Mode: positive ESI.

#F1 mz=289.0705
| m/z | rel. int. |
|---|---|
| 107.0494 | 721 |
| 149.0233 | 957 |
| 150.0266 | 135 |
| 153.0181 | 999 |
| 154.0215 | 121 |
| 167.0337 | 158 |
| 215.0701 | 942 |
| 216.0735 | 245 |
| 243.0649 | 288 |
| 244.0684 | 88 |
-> [M+H]+ of Dihydrokaempferol (C15H12O6); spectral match. O=C1c2c(O)cc(O)cc2OC(c2ccc(O)cc2)C1O. Belongs to Flavonoids. Eluted at 122 s.
Peaks: m/z 243.0649 C14H11O4+; m/z 215.0701 C13H11O3+; m/z 167.0337 C8H7O4+; m/z 153.0181 C7H5O4+; m/z 149.0233 C8H5O3+; m/z 107.0494 C7H7O+

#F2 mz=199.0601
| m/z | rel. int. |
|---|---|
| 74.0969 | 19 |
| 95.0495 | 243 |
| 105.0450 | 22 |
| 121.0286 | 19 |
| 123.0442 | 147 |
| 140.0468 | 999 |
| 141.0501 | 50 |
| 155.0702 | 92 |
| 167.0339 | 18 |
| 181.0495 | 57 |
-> Putatively Syringic acid (C9H10O5, [M+H]+): c1(C(=O)O)cc(OC)c(O)c(OC)c1. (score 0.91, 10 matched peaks). Eluted at 123 s.
Peaks: m/z 181.0495 C9H9O4+; m/z 167.0339 C8H7O4+; m/z 155.0702 C8H11O3+; m/z 140.0468 C7H8O3+•; m/z 123.0442 C7H7O2+; m/z 121.0286 C7H5O2+; m/z 95.0495 C6H7O+

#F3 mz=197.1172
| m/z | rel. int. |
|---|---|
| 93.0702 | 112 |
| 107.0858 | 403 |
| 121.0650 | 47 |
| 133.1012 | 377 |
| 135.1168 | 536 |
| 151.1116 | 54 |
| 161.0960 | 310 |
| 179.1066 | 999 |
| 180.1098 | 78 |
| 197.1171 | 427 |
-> Loliolide, C11H16O3, [M+H]+, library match (level 2). SMILES CC1(C)CC(O)CC2(C)OC(=O)C=C12. Eluted at 136 s.
Peaks: m/z 197.1171 C11H17O3+ (precursor); m/z 179.1066 C11H15O2+; m/z 161.0960 C11H13O+; m/z 151.1116 C10H15O+; m/z 121.0650 C8H9O+; m/z 107.0858 C8H11+; m/z 93.0702 C7H9+

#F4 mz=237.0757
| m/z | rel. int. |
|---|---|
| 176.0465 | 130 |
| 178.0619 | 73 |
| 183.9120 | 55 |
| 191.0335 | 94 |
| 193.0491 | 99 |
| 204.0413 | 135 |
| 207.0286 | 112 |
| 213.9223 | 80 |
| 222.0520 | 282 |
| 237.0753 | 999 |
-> C12H12O5, seen as [M+H]+. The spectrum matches 6,7,8-trimethoxychromen-2-one, COc1cc2ccc(=O)oc2c(OC)c1OC (MSI level 2). Regioisomers cannot be ruled out by MS2. Compound class: Phenylpropanoids and polyketides > Coumarins and derivatives. Eluted at 176 s.
Peaks: m/z 237.0753 C12H13O5+ (precursor); m/z 222.0520 C11H10O5+•; m/z 207.0286 C10H7O5+; m/z 204.0413 C11H8O4+•; m/z 193.0491 C10H9O4+; m/z 191.0335 C10H7O4+; m/z 178.0619 C10H10O3+•; m/z 176.0465 C10H8O3+•

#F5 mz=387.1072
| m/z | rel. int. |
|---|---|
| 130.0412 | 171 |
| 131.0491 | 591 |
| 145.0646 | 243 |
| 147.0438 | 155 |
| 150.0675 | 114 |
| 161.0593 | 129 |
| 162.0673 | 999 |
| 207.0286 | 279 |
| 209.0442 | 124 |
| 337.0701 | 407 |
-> Neutral formula C20H18O8 ([M+H]+); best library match Cleomiscosin A, SMILES COc1cc(C2Oc3c(OC)cc4ccc(=O)oc4c3OC2CO)ccc1O. No standard was run, so an isomer is possible. Class: Lignans, neolignans and related compounds > Coumarinolignans. Eluted at 178 s.
Peaks: m/z 337.0701 C19H13O6+; m/z 209.0442 C10H9O5+; m/z 207.0286 C10H7O5+; m/z 162.0673 C10H10O2+•; m/z 161.0593 C10H9O2+; m/z 150.0675 C9H10O2+•; m/z 147.0438 C9H7O2+; m/z 145.0646 C10H9O+; m/z 131.0491 C9H7O+; m/z 130.0412 C9H6O+•

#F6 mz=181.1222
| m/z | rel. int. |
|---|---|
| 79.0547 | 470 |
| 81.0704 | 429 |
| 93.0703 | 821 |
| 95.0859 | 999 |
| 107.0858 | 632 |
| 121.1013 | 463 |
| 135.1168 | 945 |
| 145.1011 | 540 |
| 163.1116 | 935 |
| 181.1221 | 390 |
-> [M+H]+, C11H16O2, C1(=O)C=C2C(C)(C)CCCC2(C)O1, Dihydroactinidiolide [level 2] Stereochemistry is not determined. Eluted at 182 s.
Peaks: m/z 181.1221 C11H17O2+ (precursor); m/z 163.1116 C11H15O+; m/z 107.0858 C8H11+; m/z 95.0859 C7H11+; m/z 93.0703 C7H9+; m/z 81.0704 C6H9+; m/z 79.0547 C6H7+

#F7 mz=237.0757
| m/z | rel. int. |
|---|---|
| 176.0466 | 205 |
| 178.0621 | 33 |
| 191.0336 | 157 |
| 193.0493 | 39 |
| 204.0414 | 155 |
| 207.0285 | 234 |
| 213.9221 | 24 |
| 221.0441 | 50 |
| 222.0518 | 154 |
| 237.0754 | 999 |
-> 6,7,8-trimethoxychromen-2-one, C12H12O5, [M+H]+, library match (level 2). SMILES COc1cc2ccc(=O)oc2c(OC)c1OC. (Coumarins and derivatives). Eluted at 200 s.
Peaks: m/z 237.0754 C12H13O5+ (precursor); m/z 222.0518 C11H10O5+•; m/z 221.0441 C11H9O5+; m/z 207.0285 C10H7O5+; m/z 204.0414 C11H8O4+•; m/z 193.0493 C10H9O4+; m/z 191.0336 C10H7O4+; m/z 178.0621 C10H10O3+•; m/z 176.0466 C10H8O3+•

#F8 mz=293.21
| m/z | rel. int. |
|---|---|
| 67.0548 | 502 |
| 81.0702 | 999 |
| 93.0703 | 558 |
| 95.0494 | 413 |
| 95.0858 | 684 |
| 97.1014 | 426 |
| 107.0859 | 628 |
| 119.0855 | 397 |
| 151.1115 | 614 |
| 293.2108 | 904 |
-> C18H30O4, seen as [M+H-H2O]+: FA 18:3;O2. Eluted at 221 s.
Peaks: m/z 293.2108 C18H29O3+ (precursor); m/z 151.1115 C10H15O+; m/z 119.0855 C9H11+; m/z 107.0859 C8H11+; m/z 97.1014 C7H13+; m/z 95.0858 C7H11+; m/z 95.0494 C6H7O+; m/z 93.0703 C7H9+; m/z 81.0702 C6H9+; m/z 67.0548 C5H7+

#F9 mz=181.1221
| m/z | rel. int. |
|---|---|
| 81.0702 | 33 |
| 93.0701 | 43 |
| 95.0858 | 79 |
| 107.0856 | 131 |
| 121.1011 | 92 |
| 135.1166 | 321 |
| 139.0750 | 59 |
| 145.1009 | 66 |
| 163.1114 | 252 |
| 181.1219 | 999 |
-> Putatively Dihydroactinidiolide (C11H16O2, [M+H]+): CC1(C)CCCC2(C)OC(=O)C=C12. Eluted at 222 s.
Peaks: m/z 181.1219 C11H17O2+ (precursor); m/z 163.1114 C11H15O+; m/z 139.0750 C8H11O2+; m/z 107.0856 C8H11+; m/z 95.0858 C7H11+; m/z 93.0701 C7H9+; m/z 81.0702 C6H9+

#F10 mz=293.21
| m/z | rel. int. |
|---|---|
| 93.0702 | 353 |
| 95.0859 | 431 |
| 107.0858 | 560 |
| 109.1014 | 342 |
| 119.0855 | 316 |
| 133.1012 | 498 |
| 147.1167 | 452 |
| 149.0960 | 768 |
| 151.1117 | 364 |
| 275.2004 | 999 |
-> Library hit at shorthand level: FA 18:2;O3 | C18H32O5 | [M+H-2H2O]+. The places of the oxygens and of any double bond are not determined. Compound class: fatty acid. Eluted at 244 s.
Peaks: m/z 275.2004 C18H27O2+; m/z 151.1117 C10H15O+; m/z 149.0960 C10H13O+; m/z 119.0855 C9H11+; m/z 109.1014 C8H13+; m/z 107.0858 C8H11+; m/z 95.0859 C7H11+; m/z 93.0702 C7H9+

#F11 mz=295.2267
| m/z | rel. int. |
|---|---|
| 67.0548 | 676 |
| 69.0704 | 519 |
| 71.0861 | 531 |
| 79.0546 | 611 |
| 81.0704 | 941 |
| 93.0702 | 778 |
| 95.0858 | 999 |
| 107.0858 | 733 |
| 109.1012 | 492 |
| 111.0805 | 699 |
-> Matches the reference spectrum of FA 18:3;O: C18H30O3, ion [M+H]+. Only the carbons, unsaturation and extra oxygens of the chain are known. Eluted at 250 s.
Peaks: m/z 109.1012 C8H13+; m/z 107.0858 C8H11+; m/z 95.0858 C7H11+; m/z 93.0702 C7H9+; m/z 81.0704 C6H9+; m/z 79.0546 C6H7+; m/z 71.0861 C5H11+; m/z 69.0704 C5H9+; m/z 67.0548 C5H7+

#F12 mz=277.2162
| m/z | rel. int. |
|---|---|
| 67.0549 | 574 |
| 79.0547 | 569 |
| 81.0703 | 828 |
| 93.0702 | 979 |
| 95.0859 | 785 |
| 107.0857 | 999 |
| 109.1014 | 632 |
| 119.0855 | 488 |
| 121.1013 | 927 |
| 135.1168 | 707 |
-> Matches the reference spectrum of FA 18:4: C18H28O2, ion [M+H]+. Double-bond position and branching are not determined. Eluted at 256 s.
Peaks: m/z 119.0855 C9H11+; m/z 109.1014 C8H13+; m/z 107.0857 C8H11+; m/z 95.0859 C7H11+; m/z 93.0702 C7H9+; m/z 81.0703 C6H9+; m/z 79.0547 C6H7+; m/z 67.0549 C5H7+

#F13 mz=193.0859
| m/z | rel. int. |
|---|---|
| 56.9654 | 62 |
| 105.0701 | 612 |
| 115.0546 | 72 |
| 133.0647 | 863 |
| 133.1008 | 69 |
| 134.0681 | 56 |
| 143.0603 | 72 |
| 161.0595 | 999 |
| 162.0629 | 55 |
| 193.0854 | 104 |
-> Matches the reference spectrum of Sinapyl alcohol. Formula C11H14O4, ion [M+H-H2O]+, structure COc1cc(C=CCO)cc(OC)c1O. Eluted at 270 s.
Peaks: m/z 193.0854 C11H13O3+ (precursor); m/z 161.0595 C10H9O2+; m/z 133.0647 C9H9O+; m/z 115.0546 C9H7+; m/z 105.0701 C8H9+

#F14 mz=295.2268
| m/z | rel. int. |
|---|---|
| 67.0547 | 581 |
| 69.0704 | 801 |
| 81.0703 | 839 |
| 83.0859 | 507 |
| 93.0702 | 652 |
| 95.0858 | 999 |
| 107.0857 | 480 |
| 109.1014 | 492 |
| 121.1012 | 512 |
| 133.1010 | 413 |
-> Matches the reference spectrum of FA 18:3;O: C18H30O3, ion [M+H]+. The places of the oxygens and of any double bond are not determined. Class: fatty acid. Eluted at 276 s.
Peaks: m/z 109.1014 C8H13+; m/z 107.0857 C8H11+; m/z 95.0858 C7H11+; m/z 93.0702 C7H9+; m/z 83.0859 C6H11+; m/z 81.0703 C6H9+; m/z 69.0704 C5H9+; m/z 67.0547 C5H7+

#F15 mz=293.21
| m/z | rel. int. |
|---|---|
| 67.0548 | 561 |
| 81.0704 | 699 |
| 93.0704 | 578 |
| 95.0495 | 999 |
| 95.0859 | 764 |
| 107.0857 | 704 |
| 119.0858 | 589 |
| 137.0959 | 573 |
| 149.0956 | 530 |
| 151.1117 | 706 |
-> [M+H-H2O]+ of FA 18:3;O2, C18H30O4; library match, given at the level the spectrum supports. Only the carbons, unsaturation and extra oxygens of the chain are known. Eluted at 282 s.
Peaks: m/z 149.0956 C10H13O+; m/z 137.0959 C9H13O+; m/z 119.0858 C9H11+; m/z 107.0857 C8H11+; m/z 95.0859 C7H11+; m/z 95.0495 C6H7O+; m/z 93.0704 C7H9+; m/z 81.0704 C6H9+; m/z 67.0548 C5H7+

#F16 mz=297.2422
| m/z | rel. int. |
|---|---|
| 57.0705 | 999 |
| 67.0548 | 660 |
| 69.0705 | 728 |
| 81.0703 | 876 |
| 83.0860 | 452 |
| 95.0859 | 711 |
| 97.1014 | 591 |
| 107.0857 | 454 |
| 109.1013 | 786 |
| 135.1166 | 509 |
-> C18H32O3, seen as [M+H]+: FA 18:2;O. Only the carbons, unsaturation and extra oxygens of the chain are known. Class: fatty acid. Eluted at 320 s.
Peaks: m/z 109.1013 C8H13+; m/z 107.0857 C8H11+; m/z 97.1014 C7H13+; m/z 95.0859 C7H11+; m/z 83.0860 C6H11+; m/z 81.0703 C6H9+; m/z 69.0705 C5H9+; m/z 67.0548 C5H7+; m/z 57.0705 C4H9+

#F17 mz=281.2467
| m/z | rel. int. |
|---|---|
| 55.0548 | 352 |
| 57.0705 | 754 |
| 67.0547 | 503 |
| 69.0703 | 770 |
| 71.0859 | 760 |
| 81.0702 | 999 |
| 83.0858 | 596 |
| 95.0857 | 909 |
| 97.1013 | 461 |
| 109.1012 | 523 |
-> C18H32O2, seen as [M+H]+: FA 18:2. Eluted at 323 s.
Peaks: m/z 109.1012 C8H13+; m/z 97.1013 C7H13+; m/z 95.0857 C7H11+; m/z 83.0858 C6H11+; m/z 81.0702 C6H9+; m/z 71.0859 C5H11+; m/z 69.0703 C5H9+; m/z 67.0547 C5H7+; m/z 57.0705 C4H9+; m/z 55.0548 C4H7+

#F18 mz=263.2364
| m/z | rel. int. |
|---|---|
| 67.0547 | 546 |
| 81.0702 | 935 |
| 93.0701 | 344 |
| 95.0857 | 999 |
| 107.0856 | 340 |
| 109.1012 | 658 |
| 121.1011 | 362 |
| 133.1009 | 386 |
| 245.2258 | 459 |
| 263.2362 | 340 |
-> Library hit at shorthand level: FA 18:2 | C18H32O2 | [M+H-H2O]+. Eluted at 323 s.
Peaks: m/z 263.2362 C18H31O+ (precursor); m/z 109.1012 C8H13+; m/z 107.0856 C8H11+; m/z 95.0857 C7H11+; m/z 93.0701 C7H9+; m/z 81.0702 C6H9+; m/z 67.0547 C5H7+

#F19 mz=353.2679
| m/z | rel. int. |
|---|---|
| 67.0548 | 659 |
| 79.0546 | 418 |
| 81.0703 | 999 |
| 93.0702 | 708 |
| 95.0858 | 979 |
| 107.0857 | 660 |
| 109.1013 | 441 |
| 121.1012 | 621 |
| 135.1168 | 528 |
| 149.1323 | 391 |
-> Lipid MG 18:3 (C21H36O4, [M+H]+), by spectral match. Eluted at 324 s.
Peaks: m/z 149.1323 C11H17+; m/z 109.1013 C8H13+; m/z 107.0857 C8H11+; m/z 95.0858 C7H11+; m/z 93.0702 C7H9+; m/z 81.0703 C6H9+; m/z 79.0546 C6H7+; m/z 67.0548 C5H7+

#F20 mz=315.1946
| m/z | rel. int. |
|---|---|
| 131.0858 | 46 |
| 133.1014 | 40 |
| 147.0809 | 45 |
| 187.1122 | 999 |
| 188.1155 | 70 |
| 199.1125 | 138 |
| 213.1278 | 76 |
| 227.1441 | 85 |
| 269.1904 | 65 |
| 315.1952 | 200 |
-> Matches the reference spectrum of 1,4a-dimethyl-9-oxo-7-propan-2-yl-3,4,10,10a-tetrahydro-2H-phenanthrene-1-carboxylic acid. Formula C20H26O3, ion [M+H]+, structure CC(C)c1ccc2c(c1)C(=O)CC1C(C)(C(=O)O)CCCC21C. No standard was run, so an isomer is possible. Belongs to Lipids and lipid-like molecules > Prenol lipids. Eluted at 329 s.
Peaks: m/z 315.1952 C20H27O3+ (precursor); m/z 269.1904 C19H25O+; m/z 227.1441 C16H19O+; m/z 213.1278 C15H17O+; m/z 199.1125 C14H15O+; m/z 187.1122 C13H15O+; m/z 147.0809 C10H11O+; m/z 131.0858 C10H11+

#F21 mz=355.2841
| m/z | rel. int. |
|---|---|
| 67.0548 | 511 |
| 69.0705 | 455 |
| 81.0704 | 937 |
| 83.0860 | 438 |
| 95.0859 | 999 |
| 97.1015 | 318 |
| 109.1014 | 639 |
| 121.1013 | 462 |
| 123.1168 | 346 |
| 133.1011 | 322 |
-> Level 3: C21H38O4 | [M+H]+ | MG 18:2 or isomer. The chain is known only by its carbons and double bonds. Eluted at 340 s.
Peaks: m/z 123.1168 C9H15+; m/z 109.1014 C8H13+; m/z 97.1015 C7H13+; m/z 95.0859 C7H11+; m/z 83.0860 C6H11+; m/z 81.0704 C6H9+

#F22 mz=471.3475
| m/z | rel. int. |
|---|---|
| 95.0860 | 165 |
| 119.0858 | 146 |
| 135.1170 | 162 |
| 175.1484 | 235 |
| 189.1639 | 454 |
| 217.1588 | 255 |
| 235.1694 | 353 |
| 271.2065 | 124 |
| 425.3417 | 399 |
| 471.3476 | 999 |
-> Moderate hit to enoxolone, CC1(C(=O)O)CCC2(C)CCC3(C)C(=CC(=O)C4C5(C)CCC(O)C(C)(C)C5CCC43C)C2C1; C30H46O4 as [M+H]+. The formula is firmer than the structure. The isomer CC1(C(=O)O)CCC2(C)CCC3(C)C(=C2C1)CC(=O)C1C2(C)CCC(O)C(C)(C)C2CCC13C fits about as well. Class: Lipids and lipid-like molecules / Prenol lipids. Eluted at 347 s.
Peaks: m/z 471.3476 C30H47O4+ (precursor); m/z 425.3417 C29H45O2+; m/z 271.2065 C19H27O+; m/z 235.1694 C15H23O2+; m/z 217.1588 C15H21O+; m/z 189.1639 C14H21+; m/z 175.1484 C13H19+; m/z 119.0858 C9H11+; m/z 95.0860 C7H11+

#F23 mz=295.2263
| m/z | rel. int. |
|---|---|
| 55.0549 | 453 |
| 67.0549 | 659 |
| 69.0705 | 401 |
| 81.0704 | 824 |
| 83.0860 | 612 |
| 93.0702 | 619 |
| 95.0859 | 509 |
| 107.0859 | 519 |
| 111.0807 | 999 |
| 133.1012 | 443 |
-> Level 4: C18H30O3 | [M+H]+. Eluted at 348 s.
Peaks: m/z 111.0807 C7H11O+; m/z 107.0859 C8H11+; m/z 95.0859 C7H11+; m/z 93.0702 C7H9+; m/z 83.0860 C6H11+; m/z 81.0704 C6H9+; m/z 69.0705 C5H9+; m/z 67.0549 C5H7+; m/z 55.0549 C4H7+

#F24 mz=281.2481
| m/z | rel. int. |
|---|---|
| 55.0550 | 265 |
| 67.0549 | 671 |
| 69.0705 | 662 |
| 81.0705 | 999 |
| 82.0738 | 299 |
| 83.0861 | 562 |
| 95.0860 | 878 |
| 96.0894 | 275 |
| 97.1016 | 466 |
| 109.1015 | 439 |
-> [M+H]+ of C18H32O2. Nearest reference: FA 18:2; the fit is partial. Double-bond position and branching are not determined. Eluted at 351 s.
Peaks: m/z 109.1015 C8H13+; m/z 97.1016 C7H13+; m/z 95.0860 C7H11+; m/z 83.0861 C6H11+; m/z 81.0705 C6H9+; m/z 69.0705 C5H9+; m/z 67.0549 C5H7+; m/z 55.0550 C4H7+

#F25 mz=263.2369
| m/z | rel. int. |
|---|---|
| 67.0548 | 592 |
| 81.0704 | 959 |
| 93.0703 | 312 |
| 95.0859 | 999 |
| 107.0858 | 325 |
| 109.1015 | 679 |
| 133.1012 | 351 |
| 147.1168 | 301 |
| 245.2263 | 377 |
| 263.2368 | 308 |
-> Lipid FA 18:2 (C18H32O2, [M+H-H2O]+), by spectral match. Double-bond position and branching are not determined. Compound class: fatty acid. Eluted at 357 s.
Peaks: m/z 263.2368 C18H31O+ (precursor); m/z 109.1015 C8H13+; m/z 107.0858 C8H11+; m/z 95.0859 C7H11+; m/z 93.0703 C7H9+; m/z 81.0704 C6H9+; m/z 67.0548 C5H7+

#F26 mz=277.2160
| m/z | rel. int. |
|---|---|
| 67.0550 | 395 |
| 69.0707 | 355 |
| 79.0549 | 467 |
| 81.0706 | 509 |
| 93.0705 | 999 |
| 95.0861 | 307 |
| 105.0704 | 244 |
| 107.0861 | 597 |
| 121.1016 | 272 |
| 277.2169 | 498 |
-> Lipid FA 18:4 (C18H28O2, [M+H]+), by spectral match. Eluted at 365 s.
Peaks: m/z 277.2169 C18H29O2+ (precursor); m/z 107.0861 C8H11+; m/z 105.0704 C8H9+; m/z 95.0861 C7H11+; m/z 93.0705 C7H9+; m/z 81.0706 C6H9+; m/z 79.0549 C6H7+; m/z 69.0707 C5H9+; m/z 67.0550 C5H7+

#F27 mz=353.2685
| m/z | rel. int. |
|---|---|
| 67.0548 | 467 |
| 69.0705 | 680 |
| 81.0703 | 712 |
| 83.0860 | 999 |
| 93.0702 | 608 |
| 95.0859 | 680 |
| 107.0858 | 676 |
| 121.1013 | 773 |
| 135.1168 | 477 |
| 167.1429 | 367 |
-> Tentative: MG 18:3 (C21H36O4, [M+H]+). Belongs to monoacylglycerol. Eluted at 366 s.
Peaks: m/z 107.0858 C8H11+; m/z 95.0859 C7H11+; m/z 93.0702 C7H9+; m/z 83.0860 C6H11+; m/z 81.0703 C6H9+; m/z 69.0705 C5H9+; m/z 67.0548 C5H7+

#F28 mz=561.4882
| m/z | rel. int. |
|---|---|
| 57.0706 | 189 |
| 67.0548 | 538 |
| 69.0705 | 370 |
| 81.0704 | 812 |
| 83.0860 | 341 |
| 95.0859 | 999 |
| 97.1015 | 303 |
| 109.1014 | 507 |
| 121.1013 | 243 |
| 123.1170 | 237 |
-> [2M+H]+ of C18H32O2. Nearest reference: FA 18:2; the fit is partial. (fatty acid). Eluted at 368 s.
Peaks: m/z 123.1170 C9H15+; m/z 109.1014 C8H13+; m/z 97.1015 C7H13+; m/z 95.0859 C7H11+; m/z 83.0860 C6H11+; m/z 81.0704 C6H9+

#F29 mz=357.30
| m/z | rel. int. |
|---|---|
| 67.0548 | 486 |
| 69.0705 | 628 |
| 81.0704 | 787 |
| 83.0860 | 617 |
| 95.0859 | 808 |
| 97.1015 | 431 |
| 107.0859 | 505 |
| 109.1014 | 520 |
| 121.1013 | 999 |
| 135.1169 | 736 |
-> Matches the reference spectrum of MG 18:1: C21H40O4, ion [M+H]+. Eluted at 370 s.
Peaks: m/z 109.1014 C8H13+; m/z 107.0859 C8H11+; m/z 97.1015 C7H13+; m/z 95.0859 C7H11+; m/z 83.0860 C6H11+; m/z 81.0704 C6H9+; m/z 69.0705 C5H9+; m/z 67.0548 C5H7+

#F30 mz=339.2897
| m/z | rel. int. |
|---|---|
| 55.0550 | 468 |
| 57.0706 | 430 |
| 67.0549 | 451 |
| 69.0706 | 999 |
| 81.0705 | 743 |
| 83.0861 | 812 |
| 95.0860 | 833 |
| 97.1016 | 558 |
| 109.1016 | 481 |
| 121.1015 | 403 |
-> MG 18:1, C21H40O4, [M+H-H2O]+ (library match). The chain is known only by its carbons and double bonds. Eluted at 370 s.
Peaks: m/z 109.1016 C8H13+; m/z 97.1016 C7H13+; m/z 95.0860 C7H11+; m/z 83.0861 C6H11+; m/z 81.0705 C6H9+; m/z 69.0706 C5H9+; m/z 67.0549 C5H7+; m/z 57.0706 C4H9+; m/z 55.0550 C4H7+

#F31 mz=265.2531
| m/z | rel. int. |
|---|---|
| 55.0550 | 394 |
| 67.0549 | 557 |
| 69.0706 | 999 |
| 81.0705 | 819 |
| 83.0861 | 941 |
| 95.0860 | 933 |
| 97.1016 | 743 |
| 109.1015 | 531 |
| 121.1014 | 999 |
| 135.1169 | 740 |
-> [M+H-H2O]+ of FA 18:1, C18H34O2; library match, given at the level the spectrum supports. Belongs to fatty acid. Eluted at 371 s.
Peaks: m/z 109.1015 C8H13+; m/z 97.1016 C7H13+; m/z 95.0860 C7H11+; m/z 83.0861 C6H11+; m/z 81.0705 C6H9+; m/z 69.0706 C5H9+; m/z 67.0549 C5H7+; m/z 55.0550 C4H7+

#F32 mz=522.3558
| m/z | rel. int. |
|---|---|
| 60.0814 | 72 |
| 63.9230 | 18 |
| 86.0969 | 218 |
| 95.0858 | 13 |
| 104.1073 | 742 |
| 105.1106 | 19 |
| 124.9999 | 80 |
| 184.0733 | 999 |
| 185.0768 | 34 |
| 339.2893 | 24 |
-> Fragments are those of a lysophosphatidylcholine. Mass fits LPC 18:1, C26H52NO7P, as [M+H]+. Double-bond position and branching are not determined. Eluted at 374 s.
Peaks: m/z 184.0733 C5H15NO4P+; m/z 124.9999 C2H6O4P+; m/z 104.1073 C5H14NO+; m/z 86.0969 C5H12N+; m/z 60.0814 C3H10N+

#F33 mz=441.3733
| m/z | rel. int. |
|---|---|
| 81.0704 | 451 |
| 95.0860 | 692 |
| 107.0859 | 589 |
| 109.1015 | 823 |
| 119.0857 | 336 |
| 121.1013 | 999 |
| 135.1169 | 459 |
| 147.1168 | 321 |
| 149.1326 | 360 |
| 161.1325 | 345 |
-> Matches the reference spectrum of 22-Hydoxy-2-hopen-1-one. Formula C30H48O2, ion [M+H]+, structure CC(C)(O)C1CCC2(C)C1CCC1(C)C2CCC2C3(C)C(=O)C=CC(C)(C)C3CCC21C. Eluted at 390 s.
Peaks: m/z 161.1325 C12H17+; m/z 149.1326 C11H17+; m/z 119.0857 C9H11+; m/z 109.1015 C8H13+; m/z 107.0859 C8H11+; m/z 95.0860 C7H11+; m/z 81.0704 C6H9+

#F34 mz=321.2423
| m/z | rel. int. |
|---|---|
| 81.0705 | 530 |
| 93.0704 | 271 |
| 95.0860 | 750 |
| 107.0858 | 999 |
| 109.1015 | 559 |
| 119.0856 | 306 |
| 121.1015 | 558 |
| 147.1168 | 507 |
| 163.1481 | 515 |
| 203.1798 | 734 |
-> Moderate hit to Grindelic acid, CC1=CCC2C(C)(C)CCCC2(C)C12CCC(C)(CC(=O)O)O2; C20H32O3 as [M+H]+. The formula is firmer than the structure. Eluted at 392 s.
Peaks: m/z 203.1798 C15H23+; m/z 163.1481 C12H19+; m/z 119.0856 C9H11+; m/z 109.1015 C8H13+; m/z 107.0858 C8H11+; m/z 95.0860 C7H11+; m/z 93.0704 C7H9+; m/z 81.0705 C6H9+

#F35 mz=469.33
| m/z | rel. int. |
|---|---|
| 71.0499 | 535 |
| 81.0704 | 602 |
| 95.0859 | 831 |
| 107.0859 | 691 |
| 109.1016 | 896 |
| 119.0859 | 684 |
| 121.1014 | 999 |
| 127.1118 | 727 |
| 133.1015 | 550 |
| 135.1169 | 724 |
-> [M+H]+ of C30H44O4; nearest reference CC1(C(=O)O)CCC2(C)CCC3(C)C(=C2C1)CC(=O)C1C2(C)CCC(=O)C(C)(C)C2CCC13C, or a close isomer. Eluted at 394 s.
Peaks: m/z 119.0859 C9H11+; m/z 109.1016 C8H13+; m/z 107.0859 C8H11+; m/z 95.0859 C7H11+; m/z 81.0704 C6H9+

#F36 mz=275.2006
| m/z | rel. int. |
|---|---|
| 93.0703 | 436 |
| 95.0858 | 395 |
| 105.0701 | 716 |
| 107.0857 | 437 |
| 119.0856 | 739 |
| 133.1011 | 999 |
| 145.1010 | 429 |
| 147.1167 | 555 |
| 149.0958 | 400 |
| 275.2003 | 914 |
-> C18H28O3, seen as [M+H-H2O]+: FA 18:4;O. The places of the oxygens and of any double bond are not determined. Compound class: fatty acid. Eluted at 399 s.
Peaks: m/z 275.2003 C18H27O2+ (precursor); m/z 149.0958 C10H13O+; m/z 119.0856 C9H11+; m/z 107.0857 C8H11+; m/z 105.0701 C8H9+; m/z 95.0858 C7H11+; m/z 93.0703 C7H9+

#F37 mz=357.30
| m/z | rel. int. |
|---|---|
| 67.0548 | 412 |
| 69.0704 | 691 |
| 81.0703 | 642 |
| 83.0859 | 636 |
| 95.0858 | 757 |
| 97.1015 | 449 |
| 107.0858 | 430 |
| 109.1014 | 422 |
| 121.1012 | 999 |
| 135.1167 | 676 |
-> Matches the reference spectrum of MG 18:1: C21H40O4, ion [M+H]+. The chain is known only by its carbons and double bonds. Eluted at 404 s.
Peaks: m/z 109.1014 C8H13+; m/z 107.0858 C8H11+; m/z 97.1015 C7H13+; m/z 95.0858 C7H11+; m/z 83.0859 C6H11+; m/z 81.0703 C6H9+; m/z 69.0704 C5H9+; m/z 67.0548 C5H7+

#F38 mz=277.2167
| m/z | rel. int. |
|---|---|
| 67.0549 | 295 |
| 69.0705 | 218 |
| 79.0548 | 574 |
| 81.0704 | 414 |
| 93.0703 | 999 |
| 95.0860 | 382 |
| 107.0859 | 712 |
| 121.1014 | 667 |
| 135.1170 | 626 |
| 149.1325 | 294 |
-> C18H30O3, seen as [M+H-H2O]+: FA 18:3;O. Belongs to fatty acid. Eluted at 409 s.
Peaks: m/z 149.1325 C11H17+; m/z 107.0859 C8H11+; m/z 95.0860 C7H11+; m/z 93.0703 C7H9+; m/z 81.0704 C6H9+; m/z 79.0548 C6H7+; m/z 69.0705 C5H9+; m/z 67.0549 C5H7+

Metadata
Species: Euphorbiaceae
MS platform: Q-Exactive Plus
Preparation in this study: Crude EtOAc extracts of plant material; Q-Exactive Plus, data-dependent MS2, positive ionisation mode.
Method: Q-Exactive Plus, ddMS2, positive mode
Extract: ethyl acetate
Material: plant crude extract
Setting: New Caledonia
Study: New Caledonian Euphorbiaceae part1
